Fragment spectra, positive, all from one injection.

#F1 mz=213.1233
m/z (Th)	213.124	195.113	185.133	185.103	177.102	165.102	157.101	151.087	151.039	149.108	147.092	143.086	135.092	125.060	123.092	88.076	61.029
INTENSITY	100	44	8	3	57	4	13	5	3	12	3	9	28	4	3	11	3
label	precursor	C10H15N2O2+ (H2O lost)	-	-	C10H13N2O+ (2 H2O lost)	C9H13N2O+ (CH4O2 lost)	-	C8H11N2O+ (C2H6O2 lost)	-	C9H13N2+ (CH2O2 + H2O lost)	C9H11N2+ (CH6O3 lost)	-	C8H11N2+ (C2H6O3 lost)	C7H9O2+ (C3H8N2O lost)	C7H11N2+ (C3H6O3 lost)	C4H10NO+	C2H5O2+
-> Ion C10H17N2O3+, likely [M+H]+ of C10H16N2O3; structure open. Class: Diazines. (p = 0.96). Eluted at 9.1 min.
Candidates for C10H16N2O3 [M+H]+, with the chance of each: Cc1cnc(C)c(CC(O)C(O)CO)n1 (in silico) (0.08); 4-(5,6-dimethylpyrazin-2-yl)butane-1,2,3-triol, Cc1ncc(CC(O)C(O)CO)nc1C (0.07); Cc1cnc(CC(O)C(O)CO)c(C)n1 (in silico) (0.04); not listed (0.81)

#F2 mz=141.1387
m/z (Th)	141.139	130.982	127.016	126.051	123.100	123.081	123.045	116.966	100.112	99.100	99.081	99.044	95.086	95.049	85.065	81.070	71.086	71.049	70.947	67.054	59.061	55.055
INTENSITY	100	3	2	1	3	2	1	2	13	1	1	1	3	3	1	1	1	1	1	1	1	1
label	precursor	-	-	-	-	-	-	-	C6H14N+ (C2H3N lost)	-	-	-	C7H11+ (CH6N2 lost)	-	-	C6H9+ (C2H8N2 lost)	C5H11+ (C3H6N2 lost)	-	-	C5H7+ (C3H10N2 lost)	C2H7N2+ (C6H10 lost)	C4H7+ (C4H10N2 lost)
-> Ion formula C8H17N2+; adduct and structure open. (p = 0.98). Eluted at 8.7 min.

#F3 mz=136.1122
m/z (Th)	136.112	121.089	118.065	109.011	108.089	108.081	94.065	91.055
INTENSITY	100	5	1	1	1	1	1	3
label	precursor	C8H11N+•	-	-	-	C7H10N+ (C2H4 lost)	C6H8N+ (C3H6 lost)	C7H7+ (C2H7N lost)
-> Ion formula C9H14N+; adduct and structure open. (p = 1.00). Eluted at 7.4 min.

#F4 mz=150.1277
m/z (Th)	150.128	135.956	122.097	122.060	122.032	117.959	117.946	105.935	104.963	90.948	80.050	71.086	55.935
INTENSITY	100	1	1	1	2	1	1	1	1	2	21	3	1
label	precursor	-	C8H12N+ (C2H4 lost)	-	-	-	-	-	-	-	C5H6N+ (C5H10 lost)	C5H11+ (C5H5N lost)	-
-> Ion formula C10H16N+; adduct and structure open. (p = 0.99). Eluted at 7.8 min.
Candidates for C10H16N [M]+, with the chance of each: 1-pentylpyridin-1-ium, CCCCC[n+]1ccccc1 (0.16); 1-(3-methylbutyl)pyridin-1-ium, CC(C)CC[n+]1ccccc1 (0.11); 1-(2-methylbutyl)pyridin-1-ium, CCC(C)C[n+]1ccccc1 (0.04); not listed (0.69)

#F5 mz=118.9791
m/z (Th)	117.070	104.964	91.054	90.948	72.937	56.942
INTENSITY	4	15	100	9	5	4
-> Unassigned. Eluted at 9.3 min.

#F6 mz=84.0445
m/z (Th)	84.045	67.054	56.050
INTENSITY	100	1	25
label	precursor	-	C3H6N+ (CO lost)
-> Ion formula C4H6NO+; adduct and structure open. Possibly formed in the source. (p = 0.98). Eluted at 7.5 min.

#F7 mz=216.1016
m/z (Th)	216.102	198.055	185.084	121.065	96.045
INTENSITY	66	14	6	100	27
label	precursor	-	-	C8H9O+ (C5H5NO lost)	C5H6NO+
-> Ion C13H14NO2+, likely [M+H]+ of C13H13NO2; structure open. (p = 0.83). Eluted at 7.7 min.

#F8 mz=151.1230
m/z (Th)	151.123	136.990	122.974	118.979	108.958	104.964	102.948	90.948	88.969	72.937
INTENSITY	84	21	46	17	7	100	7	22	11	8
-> No confident match or formula. Eluted at 7.5 min.

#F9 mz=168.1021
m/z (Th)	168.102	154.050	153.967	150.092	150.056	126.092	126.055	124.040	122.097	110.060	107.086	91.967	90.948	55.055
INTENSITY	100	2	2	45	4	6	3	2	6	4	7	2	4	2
label	precursor	-	-	C9H12NO+ (H2O lost)	-	C7H12NO+ (C2H2O lost)	C6H8NO2+ (C3H6 lost)	C6H6NO2+ (C3H8 lost)	C8H12N+ (CH2O2 lost)	C6H8NO+ (C3H6O lost)	C8H11+ (CH3NO2 lost)	-	-	C4H7+
-> Ion formula C9H14NO2+; adduct and structure open. This ion alone may not settle the call. (p = 0.97). Eluted at 8.1 min.

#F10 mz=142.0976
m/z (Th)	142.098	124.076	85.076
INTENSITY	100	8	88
label	precursor	-	C4H9N2+ (C2H3NO lost)
-> Ion formula C6H12N3O+; adduct and structure open. Possibly formed in the source. (p = 1.00). Eluted at 6.8 min.

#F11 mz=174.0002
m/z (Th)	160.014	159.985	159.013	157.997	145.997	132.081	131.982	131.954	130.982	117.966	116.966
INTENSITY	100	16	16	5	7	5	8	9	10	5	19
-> Unassigned. Eluted at 7.1 min.

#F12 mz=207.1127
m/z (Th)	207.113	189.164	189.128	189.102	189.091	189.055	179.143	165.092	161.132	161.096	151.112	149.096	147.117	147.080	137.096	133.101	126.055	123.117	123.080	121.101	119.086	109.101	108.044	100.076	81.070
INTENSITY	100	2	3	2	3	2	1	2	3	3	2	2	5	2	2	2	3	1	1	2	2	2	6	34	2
label	precursor	-	-	C11H13N2O+ (H2O lost)	-	-	-	C10H13O2+ (CH2N2 lost)	-	-	C10H15O+ (CN2O lost)	C10H13O+ (CH2N2O lost)	-	C10H11O+ (CH4N2O lost)	C9H13O+ (C2H2N2O lost)	C10H13+ (CH2N2O2 lost)	C6H8NO2+ (C5H7N lost)	C9H15+ (C2N2O2 lost)	C8H11O+ (C3H4N2O lost)	C9H13+ (C2H2N2O2 lost)	C9H11+ (C2H4N2O2 lost)	C8H13+ (C3H2N2O2 lost)	C6H6NO+ (C5H9NO lost)	C5H10NO+	C6H9+
-> Ion C11H15N2O2+, likely [M+H]+ of C11H14N2O2; structure open. (p = 0.84). Eluted at 7.7 min.

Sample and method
Mass spectrometer: Q Exactive HF
Preparation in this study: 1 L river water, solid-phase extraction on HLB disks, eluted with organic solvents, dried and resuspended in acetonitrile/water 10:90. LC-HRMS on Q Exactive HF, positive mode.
Material: river surface water
Extract: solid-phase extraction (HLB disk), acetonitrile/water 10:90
Method: LC-HRMS Q Exactive HF, positive mode
Setting: river, Luxembourg monitoring
Project: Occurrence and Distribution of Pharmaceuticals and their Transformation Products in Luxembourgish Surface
